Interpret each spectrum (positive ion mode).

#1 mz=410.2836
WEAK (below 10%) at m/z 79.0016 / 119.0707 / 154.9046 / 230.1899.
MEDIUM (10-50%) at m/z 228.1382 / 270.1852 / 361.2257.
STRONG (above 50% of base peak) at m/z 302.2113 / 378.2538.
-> Level 3: C25H35N3O2 | [M+H]+ | Marineosin a or isomer | COC1CC(c2ccc[nH]2)=NC12OC(C)CC1CCCCCCCc3ccc([nH]3)C12. (Organoheterocyclic compounds > Oxanes). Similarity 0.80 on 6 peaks. RT 4.5 min.
Peak assignments: 228.1382: C15H18NO+; 230.1899: C16H24N+; 270.1852: C18H24NO+; 302.2113: C19H28NO2+; 361.2257: C24H29N2O+ loss of CH7NO; 378.2538: C24H32N3O+ loss of CH4O

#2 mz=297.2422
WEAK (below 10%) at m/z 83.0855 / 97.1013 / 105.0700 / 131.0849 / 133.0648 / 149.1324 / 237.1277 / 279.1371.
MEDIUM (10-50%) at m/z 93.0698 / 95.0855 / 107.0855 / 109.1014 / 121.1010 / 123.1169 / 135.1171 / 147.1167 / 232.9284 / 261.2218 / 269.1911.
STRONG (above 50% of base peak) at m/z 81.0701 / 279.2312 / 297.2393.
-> Level 3: C18H32O3 | [M+H]+ | FA 18:2;O or isomer. The places of the oxygens and of any double bond are not determined. Compound class: fatty acid. RT 4.7 min.
Peak assignments: 81.0701: C6H9+; 83.0855: C6H11+; 93.0698: C7H9+; 95.0855: C7H11+; 97.1013: C7H13+; 107.0855: C8H11+; 109.1014: C8H13+; 121.1010: C9H13+; 123.1169: C9H15+; 131.0849: C10H11+; 133.0648: C9H9O+; 135.1171: C10H15+; 147.1167: C11H15+; 149.1324: C11H17+; 261.2218: C18H29O+ loss of 2 H2O; 279.2312: C18H31O2+ loss of H2O; 297.2393: precursor

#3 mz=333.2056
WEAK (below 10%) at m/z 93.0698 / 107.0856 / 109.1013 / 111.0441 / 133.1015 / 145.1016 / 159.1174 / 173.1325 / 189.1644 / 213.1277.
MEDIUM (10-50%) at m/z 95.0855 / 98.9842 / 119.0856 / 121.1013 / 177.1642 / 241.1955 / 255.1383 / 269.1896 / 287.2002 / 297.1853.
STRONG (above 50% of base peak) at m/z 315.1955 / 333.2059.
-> Likely formula C20H28O4 ([M+H]+, ion C20H29O4+). (p = 0.82). RT 4.6 min.
Peak assignments: 93.0698: C7H9+; 95.0855: C7H11+; 107.0856: C8H11+; 109.1013: C8H13+; 111.0441: C6H7O2+; 119.0856: C9H11+; 121.1013: C9H13+; 133.1015: C10H13+; 145.1016: C11H13+; 159.1174: C12H15+; 173.1325: C13H17+; 177.1642: C13H21+; 189.1644: C14H21+; 213.1277: C15H17O+; 241.1955: C18H25+ loss of C2H4O4; 255.1383: C17H19O2+ loss of C3H10O2; 269.1896: C19H25O+ loss of CH2O2 + H2O; 287.2002: C19H27O2+ loss of CH2O2; 297.1853: C20H25O2+ loss of 2 H2O; 315.1955: C20H27O3+ loss of H2O; 333.2059: precursor

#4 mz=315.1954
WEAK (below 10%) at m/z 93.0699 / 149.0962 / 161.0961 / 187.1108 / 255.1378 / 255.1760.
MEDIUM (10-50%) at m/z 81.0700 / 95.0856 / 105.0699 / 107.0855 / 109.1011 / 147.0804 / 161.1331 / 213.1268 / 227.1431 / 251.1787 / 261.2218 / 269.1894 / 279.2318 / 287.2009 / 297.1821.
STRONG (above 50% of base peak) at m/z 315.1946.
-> The ion is C20H27O3+. (p = 0.99). RT 4.8 min.
Peak assignments: 81.0700: C6H9+; 93.0699: C7H9+; 95.0856: C7H11+; 105.0699: C8H9+; 107.0855: C8H11+; 109.1011: C8H13+; 147.0804: C10H11O+; 149.0962: C10H13O+; 161.0961: C11H13O+; 161.1331: C12H17+; 187.1108: C13H15O+; 213.1268: C15H17O+; 227.1431: C16H19O+ loss of C4H8O2; 251.1787: C19H23+ loss of CH2O2 + H2O; 255.1378: C17H19O2+ loss of C3H8O; 255.1760: C18H23O+ loss of C2H4O2; 269.1894: C19H25O+ loss of CH2O2; 287.2009: C19H27O2+ loss of CO; 315.1946: precursor

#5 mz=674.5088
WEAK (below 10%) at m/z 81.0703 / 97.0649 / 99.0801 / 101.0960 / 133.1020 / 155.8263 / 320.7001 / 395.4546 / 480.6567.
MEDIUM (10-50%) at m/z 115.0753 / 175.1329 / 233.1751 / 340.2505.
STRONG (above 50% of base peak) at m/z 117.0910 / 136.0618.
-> The ion is C33H72NO12+. Likely class: Organooxygen compounds. (p = 0.99). RT 4.8 min.
Peak assignments: 97.0649: C6H9O+; 99.0801: C6H11O+; 101.0960: C6H13O+; 115.0753: C6H11O2+; 117.0910: C6H13O2+; 175.1329: C9H19O3+; 233.1751: C12H25O4+; 340.2505: C19H34NO4+

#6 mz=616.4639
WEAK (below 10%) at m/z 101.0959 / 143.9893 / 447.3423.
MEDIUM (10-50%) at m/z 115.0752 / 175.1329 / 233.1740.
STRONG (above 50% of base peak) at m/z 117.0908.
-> PPG (10), CC(O)COC(C)COC(C)COC(C)COC(C)COC(C)COC(C)COC(C)COC(C)COC(C)CO or a close isomer (C30H62O11, [M+NH4]+). Likely class: Organooxygen compounds. (p = 0.94). RT 4.5 min.
Peak assignments: 101.0959: C6H13O+; 115.0752: C6H11O2+; 117.0908: C6H13O2+; 175.1329: C9H19O3+; 233.1740: C12H25O4+
Candidates for C30H62O11 [M+NH4]+, with the chance of each: 48% PPG (10), CC(O)COC(C)COC(C)COC(C)COC(C)COC(C)COC(C)COC(C)COC(C)COC(C)CO; 10% CC(O)COC(C)COC(C)COC(C)COC(C)COCC(C)OCC(C)OCC(C)OCC(C)OCC(C)O; 42% none of these

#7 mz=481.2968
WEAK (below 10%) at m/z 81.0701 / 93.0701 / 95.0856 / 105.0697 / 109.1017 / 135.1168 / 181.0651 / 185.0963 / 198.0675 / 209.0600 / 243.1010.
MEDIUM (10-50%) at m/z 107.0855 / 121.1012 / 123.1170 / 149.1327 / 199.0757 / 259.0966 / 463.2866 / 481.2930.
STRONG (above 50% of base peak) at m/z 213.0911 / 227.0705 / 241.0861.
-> The ion is C30H41O5+. (p = 0.99). RT 4.7 min.
Peak assignments: 81.0701: C6H9+; 93.0701: C7H9+; 95.0856: C7H11+; 105.0697: C8H9+; 107.0855: C8H11+; 109.1017: C8H13+; 121.1012: C9H13+; 123.1170: C9H15+; 135.1168: C10H15+; 149.1327: C11H17+; 181.0651: C13H9O+; 185.0963: C13H13O+; 199.0757: C13H11O2+; 213.0911: C14H13O2+; 227.0705: C14H11O3+; 241.0861: C15H13O3+; 243.1010: C15H15O3+; 259.0966: C15H15O4+; 463.2866: C30H39O4+ loss of H2O; 481.2930: precursor

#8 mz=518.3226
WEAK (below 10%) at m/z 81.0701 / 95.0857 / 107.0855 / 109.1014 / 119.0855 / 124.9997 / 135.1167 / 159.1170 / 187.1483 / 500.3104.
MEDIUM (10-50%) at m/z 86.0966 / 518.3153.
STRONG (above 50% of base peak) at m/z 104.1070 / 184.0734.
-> Lipid: LPC 18:3 (C26H48NO7P, [M+H]+). The chain is known only by its carbons and double bonds. RT 4.9 min.
Peak assignments: 86.0966: C5H12N+; 104.1070: C5H14NO+; 124.9997: C2H6O4P+; 184.0734: C5H15NO4P+; 500.3104: C26H47NO6P+ loss of H2O

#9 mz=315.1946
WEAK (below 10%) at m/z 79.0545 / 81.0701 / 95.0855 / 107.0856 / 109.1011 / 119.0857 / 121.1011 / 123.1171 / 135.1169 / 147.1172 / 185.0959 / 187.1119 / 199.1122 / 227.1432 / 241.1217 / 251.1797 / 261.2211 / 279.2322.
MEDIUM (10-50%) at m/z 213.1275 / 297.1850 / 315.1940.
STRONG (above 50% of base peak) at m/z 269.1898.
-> The ion is C20H27O3+. (p = 0.99). RT 4.7 min.
Peak assignments: 81.0701: C6H9+; 95.0855: C7H11+; 109.1011: C8H13+; 135.1169: C10H15+; 187.1119: C13H15O+; 213.1275: C15H17O+; 227.1432: C16H19O+ loss of C4H8O2; 269.1898: C19H25O+ loss of CH2O2; 297.1850: C20H25O2+ loss of H2O; 315.1940: precursor
Candidates, with the chance of each: 32% CC(C)c1ccc2c(c1)C(=O)CC1C(C)(C(=O)O)CCCC21C as [M+H]+; 6% sphaeropsidin C, C=CC1(C)C=C2C(=O)CC3C(C)(C)CCCC3(C(=O)O)C2(O)CC1 as [M+H-H2O]+; 4% CC(C)c1ccc2c(c1)C(=O)CC1C(C)(C)CCCC21C(=O)O as [M+H]+; 4% 12-Oxograndiflorenic acid, C=C1CC23CCC4C(C)(C(=O)O)CCCC4(C)C2=CC(=O)C1C3 as [M+H]+; 54% none of these

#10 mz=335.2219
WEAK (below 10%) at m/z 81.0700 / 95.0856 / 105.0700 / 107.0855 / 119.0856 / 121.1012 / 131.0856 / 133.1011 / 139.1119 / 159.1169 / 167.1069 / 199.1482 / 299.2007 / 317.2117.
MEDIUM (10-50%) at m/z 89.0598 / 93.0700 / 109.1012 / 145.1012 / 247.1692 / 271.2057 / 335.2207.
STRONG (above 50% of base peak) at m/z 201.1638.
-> Likely formula C20H30O4 ([M+H]+, ion C20H31O4+). (p = 0.96). RT 4.7 min.
Peak assignments: 81.0700: C6H9+; 93.0700: C7H9+; 95.0856: C7H11+; 105.0700: C8H9+; 107.0855: C8H11+; 109.1012: C8H13+; 119.0856: C9H11+; 121.1012: C9H13+; 131.0856: C10H11+; 145.1012: C11H13+; 159.1169: C12H15+; 199.1482: C15H19+; 201.1638: C15H21+; 247.1692: C16H23O2+ loss of C4H8O2; 271.2057: C19H27O+ loss of CH2O2 + H2O; 299.2007: C20H27O2+ loss of 2 H2O; 317.2117: C20H29O3+ loss of H2O; 335.2207: precursor
Candidates for C20H30O4 [M+H]+, with the chance of each: 8% CC(C)C1(O)C=C2C(=O)CC3C(C)(C(=O)O)CCCC3(C)C2CC1; 4% CC1(C(=O)O)CCCC2(C)C3CC4OC(C)(C)C4(O)C=C3CCC12; 88% none of these

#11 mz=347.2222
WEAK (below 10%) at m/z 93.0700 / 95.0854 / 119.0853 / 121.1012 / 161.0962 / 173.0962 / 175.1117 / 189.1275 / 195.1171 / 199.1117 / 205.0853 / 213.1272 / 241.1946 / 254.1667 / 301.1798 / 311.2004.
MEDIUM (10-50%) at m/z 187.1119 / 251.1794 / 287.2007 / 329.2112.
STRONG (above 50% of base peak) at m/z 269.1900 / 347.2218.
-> Likely formula C21H30O4 ([M+H]+, ion C21H31O4+). (p = 0.97). RT 4.6 min.
Peak assignments: 93.0700: C7H9+; 95.0854: C7H11+; 119.0853: C9H11+; 121.1012: C9H13+; 161.0962: C11H13O+; 173.0962: C12H13O+; 175.1117: C12H15O+; 187.1119: C13H15O+; 189.1275: C13H17O+; 199.1117: C14H15O+; 205.0853: C12H13O3+; 213.1272: C15H17O+; 241.1946: C18H25+; 251.1794: C19H23+ loss of C2H8O4; 254.1667: C18H22O+•; 269.1900: C19H25O+ loss of C2H6O3; 287.2007: C19H27O2+ loss of C2H4O2; 301.1798: C19H25O3+ loss of C2H6O; 311.2004: C21H27O2+ loss of 2 H2O; 329.2112: C21H29O3+ loss of H2O; 347.2218: precursor

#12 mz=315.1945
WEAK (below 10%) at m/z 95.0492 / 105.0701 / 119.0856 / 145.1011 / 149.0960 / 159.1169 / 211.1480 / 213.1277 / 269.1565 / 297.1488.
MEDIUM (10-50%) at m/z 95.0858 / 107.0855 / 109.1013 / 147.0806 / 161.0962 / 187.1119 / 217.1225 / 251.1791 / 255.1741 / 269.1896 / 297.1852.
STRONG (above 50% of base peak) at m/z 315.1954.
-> The ion is C20H27O3+. (p = 0.98). RT 4.5 min.
Peak assignments: 95.0492: C6H7O+; 95.0858: C7H11+; 105.0701: C8H9+; 107.0855: C8H11+; 109.1013: C8H13+; 119.0856: C9H11+; 145.1011: C11H13+; 147.0806: C10H11O+; 149.0960: C10H13O+; 159.1169: C12H15+; 161.0962: C11H13O+; 187.1119: C13H15O+; 211.1480: C16H19+; 213.1277: C15H17O+; 217.1225: C14H17O2+ loss of C6H10O; 251.1791: C19H23+ loss of CH2O2 + H2O; 255.1741: C18H23O+ loss of C2H4O2; 269.1896: C19H25O+ loss of CH2O2; 297.1852: C20H25O2+ loss of H2O; 315.1954: precursor

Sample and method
The study covers: Pseudomonas, Bacillus, Melon
Mass spectrometer: Q Exactive
Treatment: uninoculated control
Material: soil
Project: bacterized plants
